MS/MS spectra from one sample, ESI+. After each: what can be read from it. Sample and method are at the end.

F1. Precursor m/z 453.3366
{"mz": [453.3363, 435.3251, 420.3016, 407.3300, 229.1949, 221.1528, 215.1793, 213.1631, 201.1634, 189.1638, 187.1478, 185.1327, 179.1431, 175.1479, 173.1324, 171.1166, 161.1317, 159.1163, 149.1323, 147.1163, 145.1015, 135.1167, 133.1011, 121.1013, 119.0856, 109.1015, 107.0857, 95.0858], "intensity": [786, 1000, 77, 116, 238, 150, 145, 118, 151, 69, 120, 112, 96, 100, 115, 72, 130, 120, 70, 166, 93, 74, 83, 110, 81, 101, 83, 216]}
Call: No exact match. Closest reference: Maslinic acid, CC1(C)CCC2(C(=O)O)CCC3(C)C(=CCC4C5(C)CC(O)C(O)C(C)(C)C5CCC43C)C2C1 ([M+H-H2O]+ 455.3520), shifted by -2.0157 (-H2). (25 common, 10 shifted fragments) Ion formula C30H45O3+. Treat the relationship as a lead only. Eluted at 4.6 min.
Peak formulas, by exact mass: 95.0858 = C7H11+; 107.0857 = C8H11+; 109.1015 = C8H13+; 119.0856 = C9H11+; 121.1013 = C9H13+; 133.1011 = C10H13+; 135.1167 = C10H15+; 145.1015 = C11H13+; 147.1163 = C11H15+; 149.1323 = C11H17+; 159.1163 = C12H15+; 161.1317 = C12H17+; 171.1166 = C13H15+; 173.1324 = C13H17+; 175.1479 = C13H19+; 185.1327 = C14H17+; 187.1478 = C14H19+; 189.1638 = C14H21+; 201.1634 = C15H21+; 213.1631 = C16H21+; 215.1793 = C16H23+; 229.1949 = C17H25+; 407.3300 = C29H43O+ (CH2O2 lost); 435.3251 = C30H43O2+ (H2O lost); 453.3363 = C30H45O3+ precursor

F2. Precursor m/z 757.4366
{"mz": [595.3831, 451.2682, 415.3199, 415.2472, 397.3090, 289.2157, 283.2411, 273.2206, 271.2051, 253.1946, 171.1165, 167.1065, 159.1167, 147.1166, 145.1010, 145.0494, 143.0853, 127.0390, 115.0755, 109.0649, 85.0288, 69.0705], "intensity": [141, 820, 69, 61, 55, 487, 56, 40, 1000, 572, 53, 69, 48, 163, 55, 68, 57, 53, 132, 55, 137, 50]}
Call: C39H65O14+; most likely C39H64O14 as [M+H]+. No structure assigned. Likely class: Steroids and steroid derivatives. (p = 0.96). Eluted at 4.6 min.
Peak formulas, by exact mass: 69.0705 = C5H9+; 85.0288 = C4H5O2+; 109.0649 = C7H9O+; 115.0755 = C6H11O2+; 143.0853 = C11H11+; 145.0494 = C6H9O4+; 145.1010 = C11H13+; 147.1166 = C11H15+; 159.1167 = C12H15+; 167.1065 = C10H15O2+; 171.1165 = C13H15+; 253.1946 = C19H25+; 271.2051 = C19H27O+; 273.2206 = C19H29O+; 283.2411 = C21H31+; 289.2157 = C19H29O2+; 397.3090 = C27H41O2+; 415.2472 = C25H35O5+; 415.3199 = C27H43O3+; 451.2682 = C25H39O7+; 595.3831 = C33H55O9+

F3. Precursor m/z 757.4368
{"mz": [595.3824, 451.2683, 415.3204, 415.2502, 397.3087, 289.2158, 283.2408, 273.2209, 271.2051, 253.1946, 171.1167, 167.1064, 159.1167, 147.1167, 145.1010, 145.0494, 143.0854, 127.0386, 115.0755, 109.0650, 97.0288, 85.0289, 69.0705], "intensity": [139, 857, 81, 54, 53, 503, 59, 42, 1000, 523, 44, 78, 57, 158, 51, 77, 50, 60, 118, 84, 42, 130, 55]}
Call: C39H65O14+; most likely C39H64O14 as [M+H]+. No structure assigned. Likely class: Steroids and steroid derivatives. (p = 0.96). Eluted at 4.6 min.
Peak formulas, by exact mass: 69.0705 = C5H9+; 85.0289 = C4H5O2+; 97.0288 = C5H5O2+; 109.0650 = C7H9O+; 115.0755 = C6H11O2+; 143.0854 = C11H11+; 145.0494 = C6H9O4+; 145.1010 = C11H13+; 147.1167 = C11H15+; 159.1167 = C12H15+; 167.1064 = C10H15O2+; 171.1167 = C13H15+; 253.1946 = C19H25+; 271.2051 = C19H27O+; 273.2209 = C19H29O+; 289.2158 = C19H29O2+; 397.3087 = C27H41O2+; 415.2502 = C25H35O5+; 415.3204 = C27H43O3+; 451.2683 = C25H39O7+; 595.3824 = C33H55O9+

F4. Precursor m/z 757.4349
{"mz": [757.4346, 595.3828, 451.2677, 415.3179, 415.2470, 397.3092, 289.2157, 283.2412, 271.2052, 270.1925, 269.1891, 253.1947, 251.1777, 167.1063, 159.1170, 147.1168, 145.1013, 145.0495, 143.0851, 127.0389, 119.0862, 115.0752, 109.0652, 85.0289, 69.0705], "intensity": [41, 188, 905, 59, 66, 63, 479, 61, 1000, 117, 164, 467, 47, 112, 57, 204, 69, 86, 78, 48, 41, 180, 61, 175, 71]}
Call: C39H65O14+; most likely C39H64O14 as [M+H]+. No structure assigned. Likely class: Steroids and steroid derivatives. (p = 0.95). Eluted at 4.6 min.
Peak formulas, by exact mass: 69.0705 = C5H9+; 85.0289 = C4H5O2+; 109.0652 = C7H9O+; 115.0752 = C6H11O2+; 119.0862 = C9H11+; 143.0851 = C11H11+; 145.0495 = C6H9O4+; 145.1013 = C11H13+; 147.1168 = C11H15+; 159.1170 = C12H15+; 167.1063 = C10H15O2+; 253.1947 = C19H25+; 269.1891 = C19H25O+; 271.2052 = C19H27O+; 283.2412 = C21H31+; 289.2157 = C19H29O2+; 397.3092 = C27H41O2+; 415.2470 = C25H35O5+; 451.2677 = C25H39O7+; 595.3828 = C33H55O9+; 757.4346 = C39H65O14+ precursor

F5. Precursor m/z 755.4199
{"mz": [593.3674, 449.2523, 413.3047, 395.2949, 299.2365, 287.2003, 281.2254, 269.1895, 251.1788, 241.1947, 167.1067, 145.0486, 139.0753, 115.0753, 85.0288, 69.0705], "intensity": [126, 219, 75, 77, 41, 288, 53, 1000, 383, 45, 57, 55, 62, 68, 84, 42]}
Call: Ion formula C39H63O14+; adduct and structure open. Likely class: Steroids and steroid derivatives. (p = 0.99). Eluted at 4.6 min.
Peak formulas, by exact mass: 69.0705 = C5H9+; 85.0288 = C4H5O2+; 115.0753 = C6H11O2+; 139.0753 = C8H11O2+; 167.1067 = C10H15O2+; 241.1947 = C18H25+; 251.1788 = C19H23+; 269.1895 = C19H25O+; 281.2254 = C21H29+; 287.2003 = C19H27O2+; 299.2365 = C21H31O+; 395.2949 = C27H39O2+; 413.3047 = C27H41O3+; 449.2523 = C25H37O7+; 593.3674 = C33H53O9+

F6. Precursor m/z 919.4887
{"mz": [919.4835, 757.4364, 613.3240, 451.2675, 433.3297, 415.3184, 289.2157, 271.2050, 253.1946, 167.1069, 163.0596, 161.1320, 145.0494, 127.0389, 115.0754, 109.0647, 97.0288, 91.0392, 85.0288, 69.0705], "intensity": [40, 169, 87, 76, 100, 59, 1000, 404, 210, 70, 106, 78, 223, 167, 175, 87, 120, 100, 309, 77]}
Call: Ion formula C45H75O19+; adduct and structure open. Likely class: Steroids and steroid derivatives. (p = 0.95). Eluted at 4.6 min.
Peak formulas, by exact mass: 69.0705 = C5H9+; 85.0288 = C4H5O2+; 91.0392 = C3H7O3+; 97.0288 = C5H5O2+; 109.0647 = C7H9O+; 115.0754 = C6H11O2+; 145.0494 = C6H9O4+; 161.1320 = C12H17+; 163.0596 = C6H11O5+; 167.1069 = C10H15O2+; 253.1946 = C19H25+; 271.2050 = C19H27O+; 289.2157 = C19H29O2+; 433.3297 = C27H45O4+; 451.2675 = C25H39O7+; 613.3240 = C31H49O12+; 757.4364 = C39H65O14+; 919.4835 = C45H75O19+ precursor

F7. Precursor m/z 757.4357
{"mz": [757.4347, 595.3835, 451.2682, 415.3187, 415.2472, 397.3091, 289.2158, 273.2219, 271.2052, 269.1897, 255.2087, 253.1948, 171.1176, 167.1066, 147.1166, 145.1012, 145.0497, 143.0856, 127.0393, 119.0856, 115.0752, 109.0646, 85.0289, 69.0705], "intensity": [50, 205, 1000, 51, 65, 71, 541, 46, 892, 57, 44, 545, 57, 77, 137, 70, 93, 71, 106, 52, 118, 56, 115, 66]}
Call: C39H65O14+; most likely C39H64O14 as [M+H]+. No structure assigned. Likely class: Steroids and steroid derivatives. (p = 0.95). Eluted at 4.6 min.
Peak formulas, by exact mass: 69.0705 = C5H9+; 85.0289 = C4H5O2+; 109.0646 = C7H9O+; 115.0752 = C6H11O2+; 119.0856 = C9H11+; 143.0856 = C11H11+; 145.0497 = C6H9O4+; 145.1012 = C11H13+; 147.1166 = C11H15+; 167.1066 = C10H15O2+; 171.1176 = C13H15+; 253.1948 = C19H25+; 269.1897 = C19H25O+; 271.2052 = C19H27O+; 273.2219 = C19H29O+; 289.2158 = C19H29O2+; 397.3091 = C27H41O2+; 415.2472 = C25H35O5+; 451.2682 = C25H39O7+; 595.3835 = C33H55O9+; 757.4347 = C39H65O14+ precursor

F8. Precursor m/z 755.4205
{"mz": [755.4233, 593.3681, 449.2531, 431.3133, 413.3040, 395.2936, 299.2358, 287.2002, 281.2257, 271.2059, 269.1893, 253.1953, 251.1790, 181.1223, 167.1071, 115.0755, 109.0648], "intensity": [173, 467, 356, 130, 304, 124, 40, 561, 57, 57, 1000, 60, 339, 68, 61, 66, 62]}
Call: Ion formula C39H63O14+; adduct and structure open. Likely class: Steroids and steroid derivatives. (p = 0.99). Eluted at 4.7 min.
Peak formulas, by exact mass: 109.0648 = C7H9O+; 115.0755 = C6H11O2+; 167.1071 = C10H15O2+; 181.1223 = C11H17O2+; 251.1790 = C19H23+; 253.1953 = C19H25+; 269.1893 = C19H25O+; 271.2059 = C19H27O+; 281.2257 = C21H29+; 287.2002 = C19H27O2+; 299.2358 = C21H31O+; 395.2936 = C27H39O2+; 413.3040 = C27H41O3+; 449.2531 = C25H37O7+; 593.3681 = C33H53O9+; 755.4233 = C39H63O14+ precursor

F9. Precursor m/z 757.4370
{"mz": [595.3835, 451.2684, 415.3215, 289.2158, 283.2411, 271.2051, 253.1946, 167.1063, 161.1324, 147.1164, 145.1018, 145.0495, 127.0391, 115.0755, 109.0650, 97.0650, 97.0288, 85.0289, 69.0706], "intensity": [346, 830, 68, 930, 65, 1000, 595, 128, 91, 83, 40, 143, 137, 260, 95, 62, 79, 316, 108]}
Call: Ion formula C39H65O14+; adduct and structure open. Likely class: Steroids and steroid derivatives. (p = 0.98). Eluted at 4.7 min.
Peak formulas, by exact mass: 69.0706 = C5H9+; 85.0289 = C4H5O2+; 97.0288 = C5H5O2+; 97.0650 = C6H9O+; 109.0650 = C7H9O+; 115.0755 = C6H11O2+; 145.0495 = C6H9O4+; 145.1018 = C11H13+; 147.1164 = C11H15+; 161.1324 = C12H17+; 167.1063 = C10H15O2+; 253.1946 = C19H25+; 271.2051 = C19H27O+; 283.2411 = C21H31+; 289.2158 = C19H29O2+; 415.3215 = C27H43O3+; 451.2684 = C25H39O7+; 595.3835 = C33H55O9+

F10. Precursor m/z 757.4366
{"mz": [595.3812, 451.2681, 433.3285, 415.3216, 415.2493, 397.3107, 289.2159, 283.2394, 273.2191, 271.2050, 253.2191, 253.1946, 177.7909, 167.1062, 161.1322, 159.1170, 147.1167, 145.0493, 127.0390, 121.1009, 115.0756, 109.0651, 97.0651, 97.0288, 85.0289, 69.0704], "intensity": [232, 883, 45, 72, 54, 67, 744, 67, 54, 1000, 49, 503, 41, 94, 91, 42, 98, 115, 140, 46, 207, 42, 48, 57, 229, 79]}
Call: C39H65O14+; most likely C39H64O14 as [M+H]+. No structure assigned. Likely class: Steroids and steroid derivatives. (p = 0.95). Eluted at 4.7 min.
Peak formulas, by exact mass: 69.0704 = C5H9+; 85.0289 = C4H5O2+; 97.0288 = C5H5O2+; 97.0651 = C6H9O+; 109.0651 = C7H9O+; 115.0756 = C6H11O2+; 121.1009 = C9H13+; 145.0493 = C6H9O4+; 147.1167 = C11H15+; 159.1170 = C12H15+; 161.1322 = C12H17+; 167.1062 = C10H15O2+; 253.1946 = C19H25+; 271.2050 = C19H27O+; 289.2159 = C19H29O2+; 397.3107 = C27H41O2+; 415.2493 = C25H35O5+; 415.3216 = C27H43O3+; 451.2681 = C25H39O7+

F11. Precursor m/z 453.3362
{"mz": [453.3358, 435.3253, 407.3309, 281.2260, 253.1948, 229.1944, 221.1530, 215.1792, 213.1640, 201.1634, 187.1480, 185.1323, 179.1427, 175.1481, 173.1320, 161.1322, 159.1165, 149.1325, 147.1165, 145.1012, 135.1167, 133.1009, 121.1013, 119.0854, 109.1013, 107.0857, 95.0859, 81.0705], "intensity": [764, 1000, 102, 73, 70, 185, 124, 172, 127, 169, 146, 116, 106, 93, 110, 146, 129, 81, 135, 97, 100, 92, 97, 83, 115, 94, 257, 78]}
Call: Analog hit: Maslinic acid | CC1(C)CCC2(C(=O)O)CCC3(C)C(=CCC4C5(C)CC(O)C(O)C(C)(C)C5CCC43C)C2C1 | [M+H-H2O]+ | delta -2.0157 | -H2. 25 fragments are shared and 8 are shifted. Ion formula C30H45O3+. Treat the relationship as a lead only. Eluted at 4.7 min.
Peak formulas, by exact mass: 81.0705 = C6H9+; 95.0859 = C7H11+; 107.0857 = C8H11+; 109.1013 = C8H13+; 119.0854 = C9H11+; 121.1013 = C9H13+; 133.1009 = C10H13+; 135.1167 = C10H15+; 145.1012 = C11H13+; 147.1165 = C11H15+; 149.1325 = C11H17+; 159.1165 = C12H15+; 161.1322 = C12H17+; 173.1320 = C13H17+; 175.1481 = C13H19+; 185.1323 = C14H17+; 187.1480 = C14H19+; 201.1634 = C15H21+; 213.1640 = C16H21+; 215.1792 = C16H23+; 229.1944 = C17H25+; 253.1948 = C19H25+; 407.3309 = C29H43O+ (CH2O2 lost); 435.3253 = C30H43O2+ (H2O lost); 453.3358 = C30H45O3+ precursor

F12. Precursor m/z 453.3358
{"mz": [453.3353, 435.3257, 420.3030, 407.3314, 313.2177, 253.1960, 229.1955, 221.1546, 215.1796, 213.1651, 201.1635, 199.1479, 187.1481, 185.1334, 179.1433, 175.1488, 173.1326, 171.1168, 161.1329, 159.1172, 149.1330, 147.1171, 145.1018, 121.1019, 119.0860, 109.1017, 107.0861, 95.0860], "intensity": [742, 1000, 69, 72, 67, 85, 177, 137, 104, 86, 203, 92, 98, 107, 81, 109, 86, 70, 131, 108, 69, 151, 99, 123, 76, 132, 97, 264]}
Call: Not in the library, but it fragments like Betulonic acid (C=C(C)C1CCC2(C(=O)O)CCC3(C)C(CCC4C5(C)CCC(=O)C(C)(C)C5CCC43C)C12) offset by -2.0157 = -H2. 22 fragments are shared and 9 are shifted. Ion C30H45O3+, neutral C30H44O3. The formula is firmer than the structure. Eluted at 4.7 min.
Peak formulas, by exact mass: 95.0860 = C7H11+; 107.0861 = C8H11+; 109.1017 = C8H13+; 119.0860 = C9H11+; 121.1019 = C9H13+; 145.1018 = C11H13+; 147.1171 = C11H15+; 149.1330 = C11H17+; 159.1172 = C12H15+; 161.1329 = C12H17+; 171.1168 = C13H15+; 173.1326 = C13H17+; 175.1488 = C13H19+; 185.1334 = C14H17+; 187.1481 = C14H19+; 199.1479 = C15H19+; 201.1635 = C15H21+; 213.1651 = C16H21+; 215.1796 = C16H23+; 253.1960 = C19H25+; 407.3314 = C29H43O+ (CH2O2 lost); 435.3257 = C30H43O2+ (H2O lost); 453.3353 = C30H45O3+ precursor

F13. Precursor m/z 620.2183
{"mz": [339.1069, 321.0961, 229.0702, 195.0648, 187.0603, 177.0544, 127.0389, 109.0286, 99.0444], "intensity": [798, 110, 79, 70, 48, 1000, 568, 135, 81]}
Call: C26H38NO16+; most likely C26H34O16 as [M+NH4]+. No structure assigned. Likely class: Cinnamic acids and derivatives. (p = 1.00). Eluted at 4.7 min.
Peak formulas, by exact mass: 99.0444 = C5H7O2+; 109.0286 = C6H5O2+; 177.0544 = C10H9O3+; 187.0603 = C8H11O5+; 195.0648 = C10H11O4+; 229.0702 = C10H13O6+; 321.0961 = C16H17O7+; 339.1069 = C16H19O8+

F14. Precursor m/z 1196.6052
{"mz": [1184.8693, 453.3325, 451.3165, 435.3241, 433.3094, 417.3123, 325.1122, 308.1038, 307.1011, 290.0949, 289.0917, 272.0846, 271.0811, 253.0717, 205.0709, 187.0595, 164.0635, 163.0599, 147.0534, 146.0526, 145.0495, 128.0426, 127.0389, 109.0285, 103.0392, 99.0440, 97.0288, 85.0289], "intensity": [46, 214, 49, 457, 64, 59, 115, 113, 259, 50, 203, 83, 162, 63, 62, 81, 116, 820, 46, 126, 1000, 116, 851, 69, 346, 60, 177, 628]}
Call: C56H94NO26+; most likely C56H90O26 as [M+NH4]+. No structure assigned. (p = 0.91). Eluted at 4.7 min.
Peak formulas, by exact mass: 85.0289 = C4H5O2+; 97.0288 = C5H5O2+; 99.0440 = C5H7O2+; 103.0392 = C4H7O3+; 109.0285 = C6H5O2+; 145.0495 = C6H9O4+; 163.0599 = C6H11O5+; 187.0595 = C8H11O5+; 205.0709 = C8H13O6+; 253.0717 = C12H13O6+; 271.0811 = C12H15O7+; 289.0917 = C12H17O8+; 307.1011 = C12H19O9+; 325.1122 = C12H21O10+; 433.3094 = C30H41O2+; 435.3241 = C30H43O2+

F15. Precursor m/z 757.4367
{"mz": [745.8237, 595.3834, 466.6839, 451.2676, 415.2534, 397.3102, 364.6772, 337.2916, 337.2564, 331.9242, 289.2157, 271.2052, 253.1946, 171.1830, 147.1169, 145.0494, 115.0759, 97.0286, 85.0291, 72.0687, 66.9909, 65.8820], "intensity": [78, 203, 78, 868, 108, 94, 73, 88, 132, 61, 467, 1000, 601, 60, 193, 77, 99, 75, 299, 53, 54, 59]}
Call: C39H65O14+; most likely C39H64O14 as [M+H]+. No structure assigned. Likely class: Steroids and steroid derivatives. (p = 0.92). Eluted at 4.7 min.
Peak formulas, by exact mass: 85.0291 = C4H5O2+; 97.0286 = C5H5O2+; 115.0759 = C6H11O2+; 145.0494 = C6H9O4+; 147.1169 = C11H15+; 253.1946 = C19H25+; 271.2052 = C19H27O+; 289.2157 = C19H29O2+; 397.3102 = C27H41O2+; 415.2534 = C18H39O10+; 451.2676 = C25H39O7+; 595.3834 = C33H55O9+

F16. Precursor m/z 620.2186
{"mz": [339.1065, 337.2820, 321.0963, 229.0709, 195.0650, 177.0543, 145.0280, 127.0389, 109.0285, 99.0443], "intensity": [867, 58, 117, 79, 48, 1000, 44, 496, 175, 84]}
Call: C26H38NO16+; most likely C26H34O16 as [M+NH4]+. No structure assigned. Likely class: Cinnamic acids and derivatives. (p = 0.99). Eluted at 4.7 min.
Peak formulas, by exact mass: 99.0443 = C5H7O2+; 109.0285 = C6H5O2+; 145.0280 = C9H5O2+; 177.0543 = C10H9O3+; 195.0650 = C10H11O4+; 229.0709 = C10H13O6+; 321.0963 = C16H17O7+; 339.1065 = C16H19O8+

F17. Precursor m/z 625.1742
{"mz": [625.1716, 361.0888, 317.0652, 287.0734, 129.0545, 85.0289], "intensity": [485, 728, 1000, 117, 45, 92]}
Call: C26H34NaO16+; most likely C26H34O16 as [M+Na]+. No structure assigned. Likely class: Cinnamic acids and derivatives. This ion alone may not settle the call. (p = 0.93). Eluted at 4.7 min.
Peak formulas, by exact mass: 85.0289 = C4H5O2+; 129.0545 = C6H9O3+; 287.0734 = C10H16NaO8+; 317.0652 = C16H13O7+; 361.0888 = C16H18NaO8+; 625.1716 = C26H34NaO16+ precursor

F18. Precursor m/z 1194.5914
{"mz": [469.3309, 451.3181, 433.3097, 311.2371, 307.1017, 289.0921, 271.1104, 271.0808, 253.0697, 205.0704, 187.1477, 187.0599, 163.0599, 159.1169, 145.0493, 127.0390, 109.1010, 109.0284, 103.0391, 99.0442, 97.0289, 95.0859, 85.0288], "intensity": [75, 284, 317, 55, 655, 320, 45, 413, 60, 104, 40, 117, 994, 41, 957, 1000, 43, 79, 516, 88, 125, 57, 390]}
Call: C56H92NO26+; most likely C56H88O26 as [M+NH4]+. No structure assigned. (p = 0.92). Eluted at 4.7 min.
Peak formulas, by exact mass: 85.0288 = C4H5O2+; 95.0859 = C7H11+; 97.0289 = C5H5O2+; 99.0442 = C5H7O2+; 103.0391 = C4H7O3+; 109.0284 = C6H5O2+; 109.1010 = C8H13+; 145.0493 = C6H9O4+; 159.1169 = C12H15+; 163.0599 = C6H11O5+; 187.0599 = C8H11O5+; 187.1477 = C14H19+; 205.0704 = C8H13O6+; 253.0697 = C12H13O6+; 271.0808 = C12H15O7+; 289.0921 = C12H17O8+; 307.1017 = C12H19O9+; 311.2371 = C22H31O+; 433.3097 = C30H41O2+; 469.3309 = C30H45O4+

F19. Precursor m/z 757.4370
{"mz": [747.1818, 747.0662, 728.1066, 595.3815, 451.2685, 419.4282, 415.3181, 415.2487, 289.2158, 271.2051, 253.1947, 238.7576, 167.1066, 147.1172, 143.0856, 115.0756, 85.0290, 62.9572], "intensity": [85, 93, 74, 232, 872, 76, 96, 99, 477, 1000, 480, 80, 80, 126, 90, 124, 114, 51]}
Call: C39H65O14+; most likely C39H64O14 as [M+H]+. No structure assigned. Likely class: Steroids and steroid derivatives. (p = 0.92). Eluted at 4.8 min.
Peak formulas, by exact mass: 85.0290 = C4H5O2+; 115.0756 = C6H11O2+; 143.0856 = C11H11+; 147.1172 = C11H15+; 167.1066 = C10H15O2+; 253.1947 = C19H25+; 271.2051 = C19H27O+; 289.2158 = C19H29O2+; 415.2487 = C25H35O5+; 451.2685 = C25H39O7+

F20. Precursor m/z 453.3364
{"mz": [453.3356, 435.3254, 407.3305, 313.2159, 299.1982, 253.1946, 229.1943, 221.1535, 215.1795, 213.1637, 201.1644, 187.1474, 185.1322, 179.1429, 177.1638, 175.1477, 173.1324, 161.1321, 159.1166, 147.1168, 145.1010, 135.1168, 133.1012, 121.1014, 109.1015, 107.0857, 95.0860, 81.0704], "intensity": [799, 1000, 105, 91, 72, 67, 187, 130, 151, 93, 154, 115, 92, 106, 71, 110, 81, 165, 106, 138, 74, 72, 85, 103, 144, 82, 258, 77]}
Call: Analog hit: Betulonic acid | C=C(C)C1CCC2(C(=O)O)CCC3(C)C(CCC4C5(C)CCC(=O)C(C)(C)C5CCC43C)C12 | [M+H]+ | delta -2.0157 | -H2. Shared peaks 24, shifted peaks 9. Formula C30H44O3, [M+H]+. The scaffold is a hypothesis. Possibly an in-source product of F14. Eluted at 4.8 min.
Peak formulas, by exact mass: 81.0704 = C6H9+; 95.0860 = C7H11+; 107.0857 = C8H11+; 109.1015 = C8H13+; 121.1014 = C9H13+; 133.1012 = C10H13+; 135.1168 = C10H15+; 145.1010 = C11H13+; 147.1168 = C11H15+; 159.1166 = C12H15+; 161.1321 = C12H17+; 173.1324 = C13H17+; 175.1477 = C13H19+; 177.1638 = C13H21+; 185.1322 = C14H17+; 187.1474 = C14H19+; 201.1644 = C15H21+; 213.1637 = C16H21+; 215.1795 = C16H23+; 253.1946 = C19H25+; 407.3305 = C29H43O+ (CH2O2 lost); 435.3254 = C30H43O2+ (H2O lost); 453.3356 = C30H45O3+ precursor

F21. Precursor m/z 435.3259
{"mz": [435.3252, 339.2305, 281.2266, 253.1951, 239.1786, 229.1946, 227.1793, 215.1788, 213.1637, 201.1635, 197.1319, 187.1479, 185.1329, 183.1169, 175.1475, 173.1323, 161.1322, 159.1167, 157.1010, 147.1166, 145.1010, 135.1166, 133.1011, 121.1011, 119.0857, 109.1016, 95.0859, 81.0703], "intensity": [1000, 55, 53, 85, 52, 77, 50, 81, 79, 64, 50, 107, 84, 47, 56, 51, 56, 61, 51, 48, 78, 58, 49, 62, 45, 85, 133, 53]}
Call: Ion formula C30H43O2+; adduct and structure open. (p = 1.00). Eluted at 4.8 min.
Peak formulas, by exact mass: 81.0703 = C6H9+; 95.0859 = C7H11+; 109.1016 = C8H13+; 119.0857 = C9H11+; 121.1011 = C9H13+; 133.1011 = C10H13+; 135.1166 = C10H15+; 145.1010 = C11H13+; 147.1166 = C11H15+; 157.1010 = C12H13+; 159.1167 = C12H15+; 161.1322 = C12H17+; 173.1323 = C13H17+; 175.1475 = C13H19+; 183.1169 = C14H15+; 185.1329 = C14H17+; 187.1479 = C14H19+; 197.1319 = C15H17+; 201.1635 = C15H21+; 213.1637 = C16H21+; 215.1788 = C16H23+; 227.1793 = C17H23+; 229.1946 = C17H25+; 239.1786 = C18H23+; 253.1951 = C19H25+; 281.2266 = C21H29+; 339.2305 = C23H31O2+ (C7H12 lost); 435.3252 = C30H43O2+ precursor

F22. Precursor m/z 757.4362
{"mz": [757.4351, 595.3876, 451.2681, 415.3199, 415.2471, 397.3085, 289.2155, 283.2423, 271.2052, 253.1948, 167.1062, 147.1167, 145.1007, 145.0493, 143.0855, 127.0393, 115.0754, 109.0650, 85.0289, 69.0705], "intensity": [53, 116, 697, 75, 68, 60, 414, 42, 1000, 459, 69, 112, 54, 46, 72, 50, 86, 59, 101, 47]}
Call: C39H65O14+; most likely C39H64O14 as [M+H]+. No structure assigned. Likely class: Steroids and steroid derivatives. (p = 0.95). Eluted at 4.8 min.
Peak formulas, by exact mass: 69.0705 = C5H9+; 85.0289 = C4H5O2+; 109.0650 = C7H9O+; 115.0754 = C6H11O2+; 143.0855 = C11H11+; 145.0493 = C6H9O4+; 145.1007 = C11H13+; 147.1167 = C11H15+; 167.1062 = C10H15O2+; 253.1948 = C19H25+; 271.2052 = C19H27O+; 283.2423 = C21H31+; 289.2155 = C19H29O2+; 397.3085 = C27H41O2+; 415.2471 = C25H35O5+; 415.3199 = C27H43O3+; 451.2681 = C25H39O7+; 595.3876 = C33H55O9+; 757.4351 = C39H65O14+ precursor

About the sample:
Species: Hechtia texensis
MS platform: Orbitrap Fusion
Study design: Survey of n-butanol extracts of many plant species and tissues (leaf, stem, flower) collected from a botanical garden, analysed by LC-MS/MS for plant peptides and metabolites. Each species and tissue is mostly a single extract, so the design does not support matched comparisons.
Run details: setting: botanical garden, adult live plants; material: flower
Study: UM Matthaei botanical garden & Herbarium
